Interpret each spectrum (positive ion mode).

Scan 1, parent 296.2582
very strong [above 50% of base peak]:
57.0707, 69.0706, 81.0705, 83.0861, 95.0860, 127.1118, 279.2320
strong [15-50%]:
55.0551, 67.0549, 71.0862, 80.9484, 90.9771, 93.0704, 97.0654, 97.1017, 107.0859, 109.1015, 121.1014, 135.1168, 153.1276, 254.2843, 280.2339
Ion formula C18H34NO2+; adduct and structure open. (p = 1.00). RT = 368 s.
Annotated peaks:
- 55.0551 C4H7+
- 57.0707 C4H9+
- 67.0549 C5H7+
- 69.0706 C5H9+
- 71.0862 C5H11+
- 81.0705 C6H9+
- 83.0861 C6H11+
- 93.0704 C7H9+
- 95.0860 C7H11+
- 97.0654 C6H9O+ (C12H25NO lost)
- 97.1017 C7H13+ (C11H21NO2 lost)
- 107.0859 C8H11+ (C10H23NO2 lost)
- 109.1015 C8H13+ (C10H21NO2 lost)
- 121.1014 C9H13+ (C9H21NO2 lost)
- 127.1118 C8H15O+ (C10H19NO lost)
- 135.1168 C10H15+ (C8H19NO2 lost)
- 153.1276 C10H17O+ (C8H17NO lost)
- 279.2320 C18H31O2+ (NH3 lost)

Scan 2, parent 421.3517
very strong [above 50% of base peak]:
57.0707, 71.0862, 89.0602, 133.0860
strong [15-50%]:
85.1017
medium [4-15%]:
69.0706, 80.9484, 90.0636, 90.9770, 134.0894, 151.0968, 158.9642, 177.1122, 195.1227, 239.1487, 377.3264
C23H49O6+; most likely C23H48O6 as [M+H]+. No structure assigned. Likely class: Organooxygen compounds. (p = 0.98). RT = 361 s.
Annotated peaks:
- 57.0707 C4H9+
- 69.0706 C5H9+
- 71.0862 C5H11+
- 85.1017 C6H13+
- 151.0968 C6H15O4+
- 195.1227 C8H19O5+
- 239.1487 C10H23O6+ (C13H26 lost)
- 377.3264 C21H45O5+ (C2H4O lost)
Candidates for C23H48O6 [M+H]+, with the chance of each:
- 2-[2-[2-[2-(2-tridecoxyethoxy)ethoxy]ethoxy]ethoxy]ethanol, CCCCCCCCCCCCCOCCOCCOCCOCCOCCO 48%
- none of these 52%

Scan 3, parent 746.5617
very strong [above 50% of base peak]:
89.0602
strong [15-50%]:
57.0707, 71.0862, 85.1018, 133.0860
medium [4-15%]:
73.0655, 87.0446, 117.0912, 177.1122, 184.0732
C37H80NO13+; most likely C37H76O13 as [M+NH4]+. No structure assigned. Likely class: Organooxygen compounds. (p = 0.98). RT = 362 s.
Annotated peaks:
- 57.0707 C4H9+
- 71.0862 C5H11+
- 73.0655 C4H9O+
- 85.1018 C6H13+
- 87.0446 C4H7O2+
- 89.0602 C4H9O2+
- 117.0912 C6H13O2+
- 133.0860 C6H13O3+
- 177.1122 C8H17O4+
Candidates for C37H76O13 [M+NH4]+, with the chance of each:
- CCCCCCCCCCCCCOCCOCCOCCOCCOCCOCCOCCOCCOCCOCCOCCOCCO 30%
- CC(C)CCCCCCCCCCOCCOCCOCCOCCOCCOCCOCCOCCOCCOCCOCCOCCO 6%
- none of these 64%

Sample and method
Species: Homo sapiens
Mass spectrometer: Q Exactive
Study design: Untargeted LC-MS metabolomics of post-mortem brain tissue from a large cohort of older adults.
Sample metadata: material: brain tissue
Title: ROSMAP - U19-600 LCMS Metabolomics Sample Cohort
